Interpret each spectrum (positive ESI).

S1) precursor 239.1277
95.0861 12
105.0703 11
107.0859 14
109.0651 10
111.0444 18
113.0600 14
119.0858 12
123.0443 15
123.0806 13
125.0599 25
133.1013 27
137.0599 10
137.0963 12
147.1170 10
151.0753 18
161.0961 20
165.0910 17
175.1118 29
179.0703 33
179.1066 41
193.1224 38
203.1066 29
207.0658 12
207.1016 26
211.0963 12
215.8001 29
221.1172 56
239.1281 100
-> Ion formula C13H19O4+; adduct and structure open. Estimated probability 1.00. Retention 6.5 min.
Annotated peaks: m/z 239.1281 C13H19O4+ precursor | m/z 221.1172 C13H17O3+ loss of H2O | m/z 211.0963 C11H15O4+ loss of C2H4 | m/z 207.1016 C12H15O3+ loss of CH4O | m/z 203.1066 C13H15O2+ loss of 2 H2O | m/z 193.1224 C12H17O2+ loss of CH2O2 | m/z 179.1066 C11H15O2+ loss of C2H4O2 | m/z 179.0703 C10H11O3+ loss of C3H8O | m/z 175.1118 C12H15O+ loss of CH2O2 + H2O | m/z 165.0910 C10H13O2+ loss of C3H6O2 | m/z 161.0961 C11H13O+ loss of C2H6O3 | m/z 151.0753 C9H11O2+ loss of C4H8O2 | m/z 147.1170 C11H15+ loss of C2H4O4 | m/z 137.0963 C9H13O+ | m/z 137.0599 C8H9O2+ | m/z 133.1013 C10H13+ | m/z 125.0599 C7H9O2+ | m/z 123.0806 C8H11O+ | m/z 123.0443 C7H7O2+ | m/z 119.0858 C9H11+ | m/z 113.0600 C6H9O2+ | m/z 111.0444 C6H7O2+ | m/z 109.0651 C7H9O+ | m/z 107.0859 C8H11+ | m/z 105.0703 C8H9+ | m/z 95.0861 C7H11+

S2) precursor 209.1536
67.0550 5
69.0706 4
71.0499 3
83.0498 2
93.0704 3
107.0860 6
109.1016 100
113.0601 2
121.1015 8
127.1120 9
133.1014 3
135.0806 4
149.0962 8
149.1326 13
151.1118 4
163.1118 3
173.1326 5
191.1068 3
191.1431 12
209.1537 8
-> Ion formula C13H21O2+; adduct and structure open. Estimated probability 1.00. Retention 6.3 min.
Annotated peaks: m/z 209.1537 C13H21O2+ precursor | m/z 191.1431 C13H19O+ loss of H2O | m/z 173.1326 C13H17+ loss of 2 H2O | m/z 151.1118 C10H15O+ loss of C3H6O | m/z 149.1326 C11H17+ loss of C2H4O2 | m/z 149.0962 C10H13O+ loss of C3H8O | m/z 135.0806 C9H11O+ loss of C4H10O | m/z 127.1120 C8H15O+ loss of C5H6O | m/z 121.1015 C9H13+ loss of C4H8O2 | m/z 109.1016 C8H13+ | m/z 107.0860 C8H11+ | m/z 67.0550 C5H7+

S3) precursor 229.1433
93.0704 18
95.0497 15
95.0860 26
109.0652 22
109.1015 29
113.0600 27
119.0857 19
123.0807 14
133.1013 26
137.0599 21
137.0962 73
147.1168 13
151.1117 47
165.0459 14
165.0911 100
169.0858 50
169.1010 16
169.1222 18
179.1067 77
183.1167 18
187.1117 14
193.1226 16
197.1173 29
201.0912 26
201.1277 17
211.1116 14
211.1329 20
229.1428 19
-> C12H21O4+; most likely C12H20O4 as [M+H]+. No structure assigned. Estimated probability 0.97. Retention 6.4 min.
Annotated peaks: m/z 229.1428 C12H21O4+ precursor | m/z 211.1329 C12H19O3+ loss of H2O | m/z 197.1173 C11H17O3+ loss of CH4O | m/z 193.1226 C12H17O2+ loss of 2 H2O | m/z 179.1067 C11H15O2+ loss of CH6O2 | m/z 169.1222 C10H17O2+ loss of C2H4O2 | m/z 169.0858 C9H13O3+ loss of C3H8O | m/z 165.0911 C10H13O2+ loss of C2H8O2 | m/z 151.1117 C10H15O+ loss of C2H6O3 | m/z 147.1168 C11H15+ loss of CH6O4 | m/z 137.0962 C9H13O+ loss of C3H8O3 | m/z 133.1013 C10H13+ loss of C2H8O4 | m/z 123.0807 C8H11O+ | m/z 119.0857 C9H11+ | m/z 113.0600 C6H9O2+ | m/z 109.1015 C8H13+ | m/z 109.0652 C7H9O+ | m/z 95.0860 C7H11+ | m/z 95.0497 C6H7O+ | m/z 93.0704 C7H9+

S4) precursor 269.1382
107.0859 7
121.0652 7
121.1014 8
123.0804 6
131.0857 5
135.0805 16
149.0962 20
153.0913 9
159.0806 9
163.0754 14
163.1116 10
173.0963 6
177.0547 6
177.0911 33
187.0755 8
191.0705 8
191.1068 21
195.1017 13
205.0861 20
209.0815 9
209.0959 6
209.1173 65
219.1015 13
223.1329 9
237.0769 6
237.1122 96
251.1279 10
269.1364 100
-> No annotation. Retention 6.4 min.

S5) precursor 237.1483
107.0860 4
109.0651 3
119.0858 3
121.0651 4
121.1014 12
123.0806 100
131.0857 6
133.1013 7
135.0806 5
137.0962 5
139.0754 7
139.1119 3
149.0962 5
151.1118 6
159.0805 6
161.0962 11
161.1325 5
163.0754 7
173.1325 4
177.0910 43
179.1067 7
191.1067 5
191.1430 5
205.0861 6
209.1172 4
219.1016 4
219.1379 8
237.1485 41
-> Ion formula C14H21O3+; adduct and structure open. Estimated probability 1.00. Retention 6.3 min.
Annotated peaks: m/z 237.1485 C14H21O3+ precursor | m/z 219.1379 C14H19O2+ loss of H2O | m/z 209.1172 C12H17O3+ loss of C2H4 | m/z 191.1430 C13H19O+ loss of CH2O2 | m/z 191.1067 C12H15O2+ loss of C2H6O | m/z 179.1067 C11H15O2+ loss of C3H6O | m/z 177.0910 C11H13O2+ loss of C3H8O | m/z 173.1325 C13H17+ loss of CH2O2 + H2O | m/z 163.0754 C10H11O2+ loss of C4H10O | m/z 161.1325 C12H17+ loss of C2H4O3 | m/z 161.0962 C11H13O+ loss of C3H8O2 | m/z 159.0805 C11H11O+ loss of C3H10O2 | m/z 151.1118 C10H15O+ loss of C4H6O2 | m/z 149.0962 C10H13O+ loss of C4H8O2 | m/z 139.0754 C8H11O2+ loss of C6H10O | m/z 137.0962 C9H13O+ | m/z 135.0806 C9H11O+ | m/z 133.1013 C10H13+ | m/z 131.0857 C10H11+ | m/z 123.0806 C8H11O+ | m/z 121.1014 C9H13+ | m/z 121.0651 C8H9O+

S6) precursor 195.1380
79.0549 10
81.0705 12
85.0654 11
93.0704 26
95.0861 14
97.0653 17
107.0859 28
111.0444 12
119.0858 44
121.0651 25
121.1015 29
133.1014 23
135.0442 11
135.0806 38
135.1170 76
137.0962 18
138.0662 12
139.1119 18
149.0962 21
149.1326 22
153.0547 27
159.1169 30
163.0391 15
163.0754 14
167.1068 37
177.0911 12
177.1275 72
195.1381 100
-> Ion formula C12H19O2+; adduct and structure open. Estimated probability 1.00. Retention 6.3 min.
Annotated peaks: m/z 195.1381 C12H19O2+ precursor | m/z 177.1275 C12H17O+ loss of H2O | m/z 167.1068 C10H15O2+ loss of C2H4 | m/z 159.1169 C12H15+ loss of 2 H2O | m/z 149.1326 C11H17+ loss of CH2O2 | m/z 149.0962 C10H13O+ loss of C2H6O | m/z 139.1119 C9H15O+ loss of C3H4O | m/z 137.0962 C9H13O+ loss of C3H6O | m/z 135.1170 C10H15+ loss of C2H4O2 | m/z 135.0806 C9H11O+ loss of C3H8O | m/z 133.1014 C10H13+ loss of C2H6O2 | m/z 121.1015 C9H13+ loss of C3H6O2 | m/z 121.0651 C8H9O+ loss of C4H10O | m/z 119.0858 C9H11+ loss of C3H8O2 | m/z 111.0444 C6H7O2+ loss of C6H12 | m/z 107.0859 C8H11+ loss of C4H8O2 | m/z 97.0653 C6H9O+ loss of C6H10O | m/z 95.0861 C7H11+ | m/z 93.0704 C7H9+ | m/z 85.0654 C5H9O+ | m/z 81.0705 C6H9+ | m/z 79.0549 C6H7+

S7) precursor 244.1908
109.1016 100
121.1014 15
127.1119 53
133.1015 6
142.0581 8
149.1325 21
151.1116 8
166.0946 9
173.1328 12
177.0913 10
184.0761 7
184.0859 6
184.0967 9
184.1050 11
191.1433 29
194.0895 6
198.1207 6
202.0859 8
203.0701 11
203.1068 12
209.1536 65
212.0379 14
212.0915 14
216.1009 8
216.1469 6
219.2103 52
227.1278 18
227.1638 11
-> C13H26NO3+; most likely C13H22O3 as [M+NH4]+. No structure assigned. Estimated probability 0.94. Retention 6.4 min.
Annotated peaks: m/z 227.1638 C13H23O3+ loss of NH3 | m/z 209.1536 C13H21O2+ loss of H2O + NH3 | m/z 191.1433 C13H19O+ loss of 2 H2O + NH3 | m/z 173.1328 C13H17+ loss of H9NO3 | m/z 151.1116 C10H15O+ loss of C3H11NO2 | m/z 149.1325 C11H17+ loss of C2H9NO3 | m/z 133.1015 C10H13+ | m/z 127.1119 C8H15O+ | m/z 121.1014 C9H13+ | m/z 109.1016 C8H13+

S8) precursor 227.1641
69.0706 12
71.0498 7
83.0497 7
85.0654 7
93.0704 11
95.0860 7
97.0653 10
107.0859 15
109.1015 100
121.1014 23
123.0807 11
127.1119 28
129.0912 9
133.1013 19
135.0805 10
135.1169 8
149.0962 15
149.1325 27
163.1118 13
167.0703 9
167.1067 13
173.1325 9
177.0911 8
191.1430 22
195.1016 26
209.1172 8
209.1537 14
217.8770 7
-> Ion formula C13H23O3+; adduct and structure open. Estimated probability 1.00. Retention 6.4 min.
Annotated peaks: m/z 209.1537 C13H21O2+ loss of H2O | m/z 191.1430 C13H19O+ loss of 2 H2O | m/z 173.1325 C13H17+ loss of 3 H2O | m/z 167.1067 C10H15O2+ loss of C3H8O | m/z 163.1118 C11H15O+ loss of C2H8O2 | m/z 149.1325 C11H17+ loss of C2H6O3 | m/z 149.0962 C10H13O+ loss of C3H10O2 | m/z 135.1169 C10H15+ loss of C3H8O3 | m/z 133.1013 C10H13+ loss of C3H10O3 | m/z 129.0912 C7H13O2+ loss of C6H10O | m/z 127.1119 C8H15O+ | m/z 123.0807 C8H11O+ | m/z 121.1014 C9H13+ | m/z 109.1015 C8H13+ | m/z 107.0859 C8H11+ | m/z 97.0653 C6H9O+ | m/z 95.0860 C7H11+ | m/z 93.0704 C7H9+ | m/z 85.0654 C5H9O+ | m/z 83.0497 C5H7O+ | m/z 71.0498 C4H7O+ | m/z 69.0706 C5H9+

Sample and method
Source given for the study: environmental samples
Study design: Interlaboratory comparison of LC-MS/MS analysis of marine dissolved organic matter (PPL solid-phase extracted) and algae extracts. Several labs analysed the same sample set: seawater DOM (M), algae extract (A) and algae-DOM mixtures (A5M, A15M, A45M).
This injection: material: algae extract 15% in marine DOM; extract: PPL solid-phase extraction; method: laboratory 8
Data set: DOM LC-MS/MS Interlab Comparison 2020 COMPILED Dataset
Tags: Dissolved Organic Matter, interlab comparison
